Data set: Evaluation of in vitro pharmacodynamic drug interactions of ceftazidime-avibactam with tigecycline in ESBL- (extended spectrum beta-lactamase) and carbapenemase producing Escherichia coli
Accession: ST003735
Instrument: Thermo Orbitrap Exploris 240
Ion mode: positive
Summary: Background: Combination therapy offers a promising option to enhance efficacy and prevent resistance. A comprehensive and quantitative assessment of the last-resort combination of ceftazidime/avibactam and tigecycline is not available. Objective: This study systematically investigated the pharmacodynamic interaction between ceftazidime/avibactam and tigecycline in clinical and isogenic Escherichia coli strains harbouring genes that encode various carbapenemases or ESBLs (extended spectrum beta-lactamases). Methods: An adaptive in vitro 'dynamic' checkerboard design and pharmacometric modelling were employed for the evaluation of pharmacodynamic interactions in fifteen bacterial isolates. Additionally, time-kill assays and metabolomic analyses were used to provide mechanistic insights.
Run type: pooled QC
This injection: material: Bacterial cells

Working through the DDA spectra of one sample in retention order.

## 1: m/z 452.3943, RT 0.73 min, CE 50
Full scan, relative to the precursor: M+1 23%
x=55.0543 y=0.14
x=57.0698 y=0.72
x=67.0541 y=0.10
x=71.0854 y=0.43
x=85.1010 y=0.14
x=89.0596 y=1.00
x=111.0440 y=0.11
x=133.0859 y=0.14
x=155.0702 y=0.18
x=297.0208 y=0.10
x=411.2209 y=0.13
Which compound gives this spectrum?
C24H54NO6+; most likely C24H50O6 as [M+NH4]+. No structure assigned. Likely class: Organooxygen compounds.
Structure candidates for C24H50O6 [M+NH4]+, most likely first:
  CCCCCCCCCCCCCCOCCOCCOCCOCCOCCO: 46%
  other: 54%
Peak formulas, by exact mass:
  155.0702 C8H11O3+
  111.0440 C6H7O2+
  85.1010 C6H13+
  71.0854 C5H11+
  67.0541 C5H7+
  57.0698 C4H9+
  55.0543 C4H7+

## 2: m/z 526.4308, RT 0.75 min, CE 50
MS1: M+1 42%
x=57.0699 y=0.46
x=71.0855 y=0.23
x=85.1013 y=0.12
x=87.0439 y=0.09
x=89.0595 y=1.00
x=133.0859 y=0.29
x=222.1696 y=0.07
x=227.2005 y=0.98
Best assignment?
C27H60NO8+; most likely C27H56O8 as [M+NH4]+. No structure assigned. Likely class: Organooxygen compounds.
Structure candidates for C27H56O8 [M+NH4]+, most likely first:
  CCCCCCCCCCCCCOCCOCCOCCOCCOCCOCCOCCO: 45%
  CC(C)CCCCCCCCCCOCCOCCOCCOCCOCCOCCOCCO: 8%
  CCCCCCCCCCCOCCOCCOCCOCCOCCOCCOCCOCC (in silico): 4%
  CCCCCCCCCCCCOCC(C)OCCOCCOCCOCCOCCOCCO: 3%
  other: 40%
Peak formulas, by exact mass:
  227.2005 C14H27O2+
  222.1696 C10H24NO4+
  87.0439 C4H7O2+
  85.1013 C6H13+
  71.0855 C5H11+
  57.0699 C4H9+

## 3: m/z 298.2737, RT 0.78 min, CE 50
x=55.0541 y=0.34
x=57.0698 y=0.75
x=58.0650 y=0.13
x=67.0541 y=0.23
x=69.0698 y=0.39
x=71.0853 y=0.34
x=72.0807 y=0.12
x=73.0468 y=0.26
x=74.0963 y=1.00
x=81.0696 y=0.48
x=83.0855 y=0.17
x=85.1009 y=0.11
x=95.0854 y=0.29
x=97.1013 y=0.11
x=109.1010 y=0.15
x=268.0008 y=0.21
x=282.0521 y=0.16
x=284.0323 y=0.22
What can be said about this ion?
Composition C18H36NO2+; not identified further.
Peak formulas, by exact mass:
  109.1010 C8H13+
  97.1013 C7H13+
  95.0854 C7H11+
  85.1009 C6H13+
  83.0855 C6H11+
  81.0696 C6H9+
  71.0853 C5H11+
  69.0698 C5H9+
  67.0541 C5H7+
  57.0698 C4H9+
  55.0541 C4H7+

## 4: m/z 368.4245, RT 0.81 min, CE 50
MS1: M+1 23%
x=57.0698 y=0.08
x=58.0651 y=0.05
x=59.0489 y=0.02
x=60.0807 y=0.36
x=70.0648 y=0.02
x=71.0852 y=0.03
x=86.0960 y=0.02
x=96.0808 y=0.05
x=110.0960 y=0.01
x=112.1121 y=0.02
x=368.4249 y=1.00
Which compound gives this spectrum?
Composition C25H54N+; not identified further. Likely class: Organonitrogen compounds.
Peak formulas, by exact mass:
  368.4249 precursor
  86.0960 C5H12N+
  71.0852 C5H11+
  60.0807 C3H10N+
  58.0651 C3H8N+
  57.0698 C4H9+

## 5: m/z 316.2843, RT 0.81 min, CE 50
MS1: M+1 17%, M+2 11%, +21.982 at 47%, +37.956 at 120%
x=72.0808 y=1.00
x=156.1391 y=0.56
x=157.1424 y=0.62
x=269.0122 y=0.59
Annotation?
Composition C18H38NO3+; not identified further.
Structure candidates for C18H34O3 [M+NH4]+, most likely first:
  FA 18:1+1O, CCCCCCCCC1OC1CCCCCCCC(=O)O: 14%
  other: 86%
Peak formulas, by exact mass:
  156.1391 C9H18NO+
  72.0808 C4H10N+

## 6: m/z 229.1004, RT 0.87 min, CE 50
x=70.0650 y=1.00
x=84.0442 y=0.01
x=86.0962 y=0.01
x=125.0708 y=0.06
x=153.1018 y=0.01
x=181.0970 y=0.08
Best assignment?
C10H17N2O2S+; most likely C10H16N2O2S as [M+H]+. No structure assigned. Likely class: Carboxylic acids and derivatives.
Structure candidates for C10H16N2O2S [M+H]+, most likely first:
  cyclo(methionylpropyl), CSCCC1NC(=O)C2CCCN2C1=O: 49%
  other: 51%
Peak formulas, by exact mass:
  181.0970 C9H13N2O2+ loss of CH4S
  125.0708 C6H9N2O+
  70.0650 C4H8N+

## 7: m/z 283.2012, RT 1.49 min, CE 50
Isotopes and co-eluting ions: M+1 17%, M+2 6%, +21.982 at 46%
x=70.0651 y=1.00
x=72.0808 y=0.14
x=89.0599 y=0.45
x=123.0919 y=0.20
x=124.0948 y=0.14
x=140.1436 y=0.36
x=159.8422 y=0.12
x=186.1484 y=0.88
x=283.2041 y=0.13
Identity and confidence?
C15H27N2O3+; most likely C15H26N2O3 as [M+H]+. No structure assigned. Likely class: Carboxylic acids and derivatives.
Peak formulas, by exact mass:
  283.2041 precursor
  186.1484 C10H20NO2+ loss of C5H7NO
  140.1436 C9H18N+
  123.0919 C7H11N2+
  72.0808 C4H10N+
  70.0651 C4H8N+

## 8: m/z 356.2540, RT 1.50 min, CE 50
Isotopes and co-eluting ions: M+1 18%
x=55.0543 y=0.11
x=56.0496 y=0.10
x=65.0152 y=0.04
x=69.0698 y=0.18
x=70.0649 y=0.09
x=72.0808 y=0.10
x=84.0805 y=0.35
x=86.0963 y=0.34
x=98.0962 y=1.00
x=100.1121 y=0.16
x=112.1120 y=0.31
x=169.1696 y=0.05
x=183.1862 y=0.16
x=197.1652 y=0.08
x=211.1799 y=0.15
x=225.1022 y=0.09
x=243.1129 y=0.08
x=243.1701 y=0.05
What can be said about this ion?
C18H34N3O4+; most likely C18H33N3O4 as [M+H]+. No structure assigned. Likely class: Carboxylic acids and derivatives.
Peak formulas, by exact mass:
  243.1701 C12H23N2O3+
  211.1799 C12H23N2O+
  197.1652 C11H21N2O+
  183.1862 C11H23N2+
  169.1696 C10H21N2+
  112.1120 C7H14N+
  100.1121 C6H14N+
  98.0962 C6H12N+
  86.0963 C5H12N+
  84.0805 C5H10N+
  72.0808 C4H10N+
  70.0649 C4H8N+
  69.0698 C5H9+
  56.0496 C3H6N+
  55.0543 C4H7+

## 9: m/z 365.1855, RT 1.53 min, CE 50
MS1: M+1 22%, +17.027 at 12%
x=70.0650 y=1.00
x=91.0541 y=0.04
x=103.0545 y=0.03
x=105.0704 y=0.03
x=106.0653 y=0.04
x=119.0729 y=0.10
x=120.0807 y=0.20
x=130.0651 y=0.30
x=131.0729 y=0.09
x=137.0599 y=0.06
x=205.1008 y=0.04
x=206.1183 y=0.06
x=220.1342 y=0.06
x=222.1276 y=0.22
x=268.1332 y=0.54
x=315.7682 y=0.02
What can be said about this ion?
C22H25N2O3+; most likely C22H24N2O3 as [M+H]+. No structure assigned. Likely class: Carboxylic acids and derivatives.
Peak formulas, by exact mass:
  268.1332 C17H18NO2+ loss of C5H7NO
  222.1276 C16H16N+
  206.1183 C12H16NO2+
  205.1008 C16H13+
  137.0599 C8H9O2+
  130.0651 C9H8N+
  120.0807 C8H10N+
  106.0653 C7H8N+
  91.0541 C7H7+
  70.0650 C4H8N+

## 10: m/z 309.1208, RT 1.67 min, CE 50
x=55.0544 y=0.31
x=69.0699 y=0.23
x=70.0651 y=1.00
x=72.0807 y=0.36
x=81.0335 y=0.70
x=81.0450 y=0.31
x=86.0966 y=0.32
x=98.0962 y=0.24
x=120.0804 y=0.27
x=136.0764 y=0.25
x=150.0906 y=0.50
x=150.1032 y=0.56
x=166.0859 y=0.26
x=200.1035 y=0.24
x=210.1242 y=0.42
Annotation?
C13H22KN2O4+; most likely C13H22N2O4 as [M+K]+. No structure assigned. Likely class: Carboxylic acids and derivatives. Another ion of the same compound would help confirm this.
Peak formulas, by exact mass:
  210.1242 C12H18O3+•
  200.1035 C8H19KNO2+
  166.0859 C9H12NO2+
  150.1032 C10H14O+•
  150.0906 C9H12NO+
  136.0764 C8H10NO+
  120.0804 C8H10N+
  98.0962 C6H12N+
  86.0966 C5H12N+
  81.0450 C4H5N2+
  81.0335 C5H5O+
  72.0807 C4H10N+
  70.0651 C4H8N+
  69.0699 C5H9+
  55.0544 C4H7+

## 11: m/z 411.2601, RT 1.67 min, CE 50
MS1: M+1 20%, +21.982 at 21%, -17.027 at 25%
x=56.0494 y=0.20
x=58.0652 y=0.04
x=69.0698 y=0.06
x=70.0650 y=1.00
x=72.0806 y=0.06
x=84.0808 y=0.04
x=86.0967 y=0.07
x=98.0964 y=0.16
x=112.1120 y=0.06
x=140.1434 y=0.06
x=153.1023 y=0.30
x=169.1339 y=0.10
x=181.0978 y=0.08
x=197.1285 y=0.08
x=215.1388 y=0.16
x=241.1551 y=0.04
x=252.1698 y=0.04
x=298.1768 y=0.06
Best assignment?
C20H35N4O5+; most likely C20H34N4O5 as [M+H]+. No structure assigned.
Peak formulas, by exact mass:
  241.1551 C12H21N2O3+
  215.1388 C10H19N2O3+
  197.1285 C10H17N2O2+
  181.0978 C9H13N2O2+
  169.1339 C9H17N2O+
  153.1023 C8H13N2O+
  140.1434 C9H18N+
  112.1120 C7H14N+
  98.0964 C6H12N+
  86.0967 C5H12N+
  72.0806 C4H10N+
  70.0650 C4H8N+
  69.0698 C5H9+
  56.0494 C3H6N+

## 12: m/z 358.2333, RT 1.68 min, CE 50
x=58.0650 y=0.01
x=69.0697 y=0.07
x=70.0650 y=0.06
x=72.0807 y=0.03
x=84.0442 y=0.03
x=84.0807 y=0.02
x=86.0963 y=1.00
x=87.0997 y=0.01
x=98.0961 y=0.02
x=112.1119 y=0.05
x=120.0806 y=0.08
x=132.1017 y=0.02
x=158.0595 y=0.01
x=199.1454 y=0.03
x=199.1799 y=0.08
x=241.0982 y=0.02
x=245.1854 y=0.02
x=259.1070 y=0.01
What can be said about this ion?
C17H32N3O5+; most likely C17H31N3O5 as [M+H]+. No structure assigned.
Peak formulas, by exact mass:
  199.1799 C11H23N2O+
  120.0806 C8H10N+
  112.1119 C7H14N+
  86.0963 C5H12N+
  70.0650 C4H8N+
  69.0697 C5H9+

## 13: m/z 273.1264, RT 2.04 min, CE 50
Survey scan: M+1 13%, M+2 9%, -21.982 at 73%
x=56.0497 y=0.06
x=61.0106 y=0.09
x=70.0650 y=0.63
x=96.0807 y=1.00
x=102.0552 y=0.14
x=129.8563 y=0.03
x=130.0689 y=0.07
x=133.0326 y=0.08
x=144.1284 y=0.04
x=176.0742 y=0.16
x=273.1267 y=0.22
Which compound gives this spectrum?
Tentative composition C12H21N2O3S+. Likely class: Carboxylic acids and derivatives.
Peak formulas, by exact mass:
  273.1267 precursor
  176.0742 C7H14NO2S+ loss of C5H7NO
  130.0689 C6H12NS+
  102.0552 C4H8NO2+
  96.0807 C6H10N+
  70.0650 C4H8N+
  61.0106 C2H5S+
  56.0497 C3H6N+

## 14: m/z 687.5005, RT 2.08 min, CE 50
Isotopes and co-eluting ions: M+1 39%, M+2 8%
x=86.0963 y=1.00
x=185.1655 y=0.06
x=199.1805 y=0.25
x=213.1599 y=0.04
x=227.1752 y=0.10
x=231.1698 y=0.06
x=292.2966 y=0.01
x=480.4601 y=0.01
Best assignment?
Tentative composition C34H67N6O8+.
Structure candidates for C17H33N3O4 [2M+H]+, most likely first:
  Leu-Leu-Val, CC(C)CC(N)C(=O)NC(CC(C)C)C(=O)NC(C(=O)O)C(C)C: 10%
  Leu-Ile-Val, CCC(C)C(NC(=O)C(N)CC(C)C)C(=O)NC(C(=O)O)C(C)C: 3%
  Ile-Leu-Val, CCC(C)C(N)C(=O)NC(CC(C)C)C(=O)NC(C(=O)O)C(C)C: 3%
  other: 84%
Peak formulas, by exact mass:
  231.1698 C11H23N2O3+
  227.1752 C12H23N2O2+
  199.1805 C11H23N2O+
  185.1655 C10H21N2O+
  86.0963 C5H12N+

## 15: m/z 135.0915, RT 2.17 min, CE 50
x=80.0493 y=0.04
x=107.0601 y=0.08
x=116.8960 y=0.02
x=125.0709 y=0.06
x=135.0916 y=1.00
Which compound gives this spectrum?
Composition C8H11N2+; not identified further.
Peak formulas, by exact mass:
  135.0916 precursor
  107.0601 C6H7N2+ loss of C2H4
  80.0493 C5H6N+ loss of C3H5N

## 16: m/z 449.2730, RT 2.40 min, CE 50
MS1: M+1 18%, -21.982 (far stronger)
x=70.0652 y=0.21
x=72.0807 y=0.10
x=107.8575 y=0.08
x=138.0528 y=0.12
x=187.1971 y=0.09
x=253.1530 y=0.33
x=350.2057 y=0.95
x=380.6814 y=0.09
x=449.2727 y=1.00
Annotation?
C21H38N4NaO5+; most likely C21H38N4O5 as [M+Na]+. No structure assigned.
Structure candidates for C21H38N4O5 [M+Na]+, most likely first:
  CCC(C)C(NC(=O)C(N)C(C)C)C(=O)N1CCCC1C(=O)NC(C(=O)O)C(C)C (in silico): 6%
  CCC(C)C(N)C(=O)NC(C(=O)N1CCCC1C(=O)NC(C(=O)O)C(C)C)C(C)C (in silico): 4%
  CC(C)CC(NC(=O)C(N)C(C)C)C(=O)N1CCCC1C(=O)NC(C(=O)O)C(C)C: 4%
  other: 86%
Peak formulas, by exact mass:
  449.2727 precursor
  138.0528 C5H9NNaO2+
  72.0807 C4H10N+
  70.0652 C4H8N+

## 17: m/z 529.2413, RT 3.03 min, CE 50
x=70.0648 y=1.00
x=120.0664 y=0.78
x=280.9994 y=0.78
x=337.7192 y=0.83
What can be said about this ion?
C25H38KN4O6+; most likely C25H38N4O6 as [M+K]+. No structure assigned. Another ion of the same compound would help confirm this.
Peak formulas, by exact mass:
  70.0648 C4H8N+

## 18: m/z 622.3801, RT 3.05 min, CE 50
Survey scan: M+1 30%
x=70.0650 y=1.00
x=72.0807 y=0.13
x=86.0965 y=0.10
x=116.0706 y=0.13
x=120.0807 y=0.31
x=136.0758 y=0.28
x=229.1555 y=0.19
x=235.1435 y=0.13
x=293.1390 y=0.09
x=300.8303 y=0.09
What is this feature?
C31H52N5O8+ fits the precursor and fragments; [M+H]+ of C31H51N5O8. Structure not assigned.
Peak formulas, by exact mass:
  235.1435 C13H19N2O2+
  136.0758 C8H10NO+
  120.0807 C8H10N+
  116.0706 C5H10NO2+
  86.0965 C5H12N+
  72.0807 C4H10N+
  70.0650 C4H8N+

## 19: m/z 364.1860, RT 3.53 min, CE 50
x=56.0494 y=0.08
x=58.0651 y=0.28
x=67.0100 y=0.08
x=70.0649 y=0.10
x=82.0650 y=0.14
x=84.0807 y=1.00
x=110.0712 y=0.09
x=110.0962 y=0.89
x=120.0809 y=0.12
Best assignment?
C18H26N3O5+; most likely C18H25N3O5 as [M+H]+. No structure assigned. Likely class: Carboxylic acids and derivatives.
Structure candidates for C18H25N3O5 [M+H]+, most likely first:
  Libenzapril, NCCCCC(NC1CCc2ccccc2N(CC(=O)O)C1=O)C(=O)O: 19%
  other: 81%
Peak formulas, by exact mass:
  120.0809 C8H10N+
  110.0962 C7H12N+
  110.0712 C5H8N3+
  84.0807 C5H10N+
  82.0650 C5H8N+
  70.0649 C4H8N+
  58.0651 C3H8N+
  56.0494 C3H6N+

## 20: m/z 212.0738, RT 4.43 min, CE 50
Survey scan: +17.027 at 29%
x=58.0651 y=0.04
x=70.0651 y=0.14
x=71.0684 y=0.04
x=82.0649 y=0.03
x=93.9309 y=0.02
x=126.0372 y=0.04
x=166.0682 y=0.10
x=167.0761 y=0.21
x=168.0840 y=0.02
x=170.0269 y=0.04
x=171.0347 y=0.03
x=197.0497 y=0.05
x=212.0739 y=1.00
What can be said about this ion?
Ion C10H14NO2S+; neutral C10H13NO2S, RDBE 5; structure open.
Peak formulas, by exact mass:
  212.0739 precursor
  197.0497 C9H11NO2S+•
  171.0347 C7H9NO2S+•
  170.0269 C7H8NO2S+ loss of C3H6
  168.0840 C9H14NS+ loss of CO2
  167.0761 C9H13NS+•
  166.0682 C9H12NS+ loss of CH2O2
  126.0372 C6H8NS+ loss of C4H6O2
  82.0649 C5H8N+
  70.0651 C4H8N+
  58.0651 C3H8N+

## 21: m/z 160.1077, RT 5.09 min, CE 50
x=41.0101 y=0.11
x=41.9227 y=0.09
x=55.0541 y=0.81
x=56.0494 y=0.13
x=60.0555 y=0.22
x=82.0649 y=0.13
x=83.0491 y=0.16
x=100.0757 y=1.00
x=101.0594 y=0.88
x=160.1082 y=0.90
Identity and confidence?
C6H14N3O2+; most likely C6H13N3O2 as [M+H]+. No structure assigned.
Structure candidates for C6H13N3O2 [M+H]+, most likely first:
  delta-guanidinovaleric acid, N=C(N)NCCCCC(=O)O: 31%
  other: 69%
Peak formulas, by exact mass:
  160.1082 precursor
  101.0594 C5H9O2+ loss of CH5N3
  100.0757 C5H10NO+ loss of CH4N2O
  83.0491 C5H7O+ loss of CH7N3O
  82.0649 C5H8N+ loss of CH6N2O2
  56.0494 C3H6N+
  55.0541 C4H7+

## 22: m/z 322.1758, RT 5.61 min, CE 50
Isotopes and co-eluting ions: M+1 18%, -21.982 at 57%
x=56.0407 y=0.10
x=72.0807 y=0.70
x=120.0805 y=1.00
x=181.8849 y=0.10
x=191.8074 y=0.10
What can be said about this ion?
Composition C16H24N3O4+; not identified further.
Structure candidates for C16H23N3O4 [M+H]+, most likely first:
  Val-Phe-Gly, CC(C)C(N)C(=O)NC(Cc1ccccc1)C(=O)NCC(=O)O: 8%
  CCCC(N)C(=O)NC(Cc1ccccc1)C(=O)NCC(=O)O (in silico): 7%
  Val-Gly-Phe, CC(C)C(N)C(=O)NCC(=O)NC(Cc1ccccc1)C(=O)O: 4%
  Phe-Val-Gly, CC(C)C(NC(=O)C(N)Cc1ccccc1)C(=O)NCC(=O)O: 4%
  other: 77%
Peak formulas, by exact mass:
  120.0805 C8H10N+
  72.0807 C4H10N+

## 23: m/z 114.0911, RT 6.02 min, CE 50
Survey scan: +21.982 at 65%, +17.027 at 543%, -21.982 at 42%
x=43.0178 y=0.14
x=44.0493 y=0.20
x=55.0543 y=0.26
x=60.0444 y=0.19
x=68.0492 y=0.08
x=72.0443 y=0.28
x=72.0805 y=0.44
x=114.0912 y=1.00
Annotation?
Composition C6H12NO+; not identified further.
Peak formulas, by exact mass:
  114.0912 precursor
  72.0805 C4H10N+ loss of C2H2O
  72.0443 C3H6NO+ loss of C3H6
  68.0492 C4H6N+ loss of C2H6O
  60.0444 C2H6NO+ loss of C4H6
  55.0543 C4H7+ loss of C2H5NO
  44.0493 C2H6N+ loss of C4H6O
  43.0178 C2H3O+ loss of C4H9N

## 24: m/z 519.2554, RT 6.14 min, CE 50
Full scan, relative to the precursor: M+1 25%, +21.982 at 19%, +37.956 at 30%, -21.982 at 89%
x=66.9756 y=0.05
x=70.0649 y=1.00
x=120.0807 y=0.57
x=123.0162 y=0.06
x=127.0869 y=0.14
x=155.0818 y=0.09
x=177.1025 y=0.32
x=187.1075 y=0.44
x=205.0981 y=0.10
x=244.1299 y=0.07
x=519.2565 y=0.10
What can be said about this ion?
Composition C24H35N6O7+; not identified further. Likely class: Polypeptides.
Peak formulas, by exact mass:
  519.2565 precursor
  187.1075 C8H15N2O3+
  177.1025 C10H13N2O+
  155.0818 C7H11N2O2+
  127.0869 C6H11N2O+
  120.0807 C8H10N+
  70.0649 C4H8N+

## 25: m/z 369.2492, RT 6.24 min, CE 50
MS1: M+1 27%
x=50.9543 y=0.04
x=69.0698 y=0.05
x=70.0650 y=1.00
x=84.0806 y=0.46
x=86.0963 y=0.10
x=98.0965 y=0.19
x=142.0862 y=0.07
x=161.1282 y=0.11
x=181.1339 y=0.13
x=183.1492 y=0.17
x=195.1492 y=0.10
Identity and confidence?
Tentative composition C18H33N4O4+.
Peak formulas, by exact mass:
  195.1492 C11H19N2O+
  183.1492 C10H19N2O+
  181.1339 C10H17N2O+
  161.1282 C7H17N2O2+
  142.0862 C7H12NO2+
  98.0965 C6H12N+
  86.0963 C5H12N+
  84.0806 C5H10N+
  70.0650 C4H8N+
  69.0698 C5H9+

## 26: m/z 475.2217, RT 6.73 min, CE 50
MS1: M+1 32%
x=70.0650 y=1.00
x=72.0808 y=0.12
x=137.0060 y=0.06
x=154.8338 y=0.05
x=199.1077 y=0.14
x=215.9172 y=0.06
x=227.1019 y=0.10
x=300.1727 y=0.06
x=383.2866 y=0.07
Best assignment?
C20H35N4O7S+; most likely C20H34N4O7S as [M+H]+. No structure assigned. Likely class: Polypeptides.
Structure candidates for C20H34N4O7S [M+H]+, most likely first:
  CSCCC(NC(=O)C(NC(=O)C(CCC(=O)O)NC(=O)C1CCCN1)C(C)C)C(=O)O (in silico): 21%
  other: 79%
Peak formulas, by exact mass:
  227.1019 C10H15N2O4+
  199.1077 C9H15N2O3+
  137.0060 C7H5OS+
  72.0808 C4H10N+
  70.0650 C4H8N+

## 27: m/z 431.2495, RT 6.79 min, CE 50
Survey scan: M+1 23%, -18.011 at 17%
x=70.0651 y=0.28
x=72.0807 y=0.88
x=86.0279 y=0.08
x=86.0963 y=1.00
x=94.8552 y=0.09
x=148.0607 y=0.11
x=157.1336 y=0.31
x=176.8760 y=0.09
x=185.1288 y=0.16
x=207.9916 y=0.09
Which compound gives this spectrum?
C19H35N4O7+; most likely C19H34N4O7 as [M+H]+. No structure assigned. Likely class: Polypeptides.
Peak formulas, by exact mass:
  185.1288 C9H17N2O2+
  157.1336 C8H17N2O+
  148.0607 C5H10NO4+
  86.0963 C5H12N+
  72.0807 C4H10N+
  70.0651 C4H8N+

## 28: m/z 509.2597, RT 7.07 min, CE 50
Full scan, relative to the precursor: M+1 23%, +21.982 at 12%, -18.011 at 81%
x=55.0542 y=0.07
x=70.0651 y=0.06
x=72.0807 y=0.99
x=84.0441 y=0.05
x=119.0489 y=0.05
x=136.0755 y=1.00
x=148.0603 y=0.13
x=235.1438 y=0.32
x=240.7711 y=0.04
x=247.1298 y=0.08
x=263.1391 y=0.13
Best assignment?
Composition C24H37N4O8+; not identified further. Likely class: Polypeptides.
Peak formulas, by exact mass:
  263.1391 C14H19N2O3+
  235.1438 C13H19N2O2+
  148.0603 C5H10NO4+
  136.0755 C8H10NO+
  119.0489 C8H7O+
  84.0441 C4H6NO+
  72.0807 C4H10N+
  70.0651 C4H8N+
  55.0542 C4H7+

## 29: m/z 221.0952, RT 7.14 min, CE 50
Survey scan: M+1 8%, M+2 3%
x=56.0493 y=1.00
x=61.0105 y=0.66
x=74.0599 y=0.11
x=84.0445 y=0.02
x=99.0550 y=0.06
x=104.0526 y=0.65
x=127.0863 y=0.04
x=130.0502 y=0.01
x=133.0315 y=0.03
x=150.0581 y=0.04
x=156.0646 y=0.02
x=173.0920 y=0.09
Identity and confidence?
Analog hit: Methionine | CSCCC(N)C(=O)O | [M+H]+ | delta +71.0371 | +C3H5NO. Formula C8H16N2O3S, [M+H]+. The formula is firmer than the structure.
Peak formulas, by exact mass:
  173.0920 C7H13N2O3+ loss of CH4S
  156.0646 C7H10NO3+ loss of CH7NS
  150.0581 C5H12NO2S+ loss of C3H5NO
  133.0315 C5H9O2S+ loss of C3H8N2O
  127.0863 C6H11N2O+ loss of C2H6O2S
  104.0526 C4H10NS+
  84.0445 C4H6NO+
  61.0105 C2H5S+
  56.0493 C3H6N+
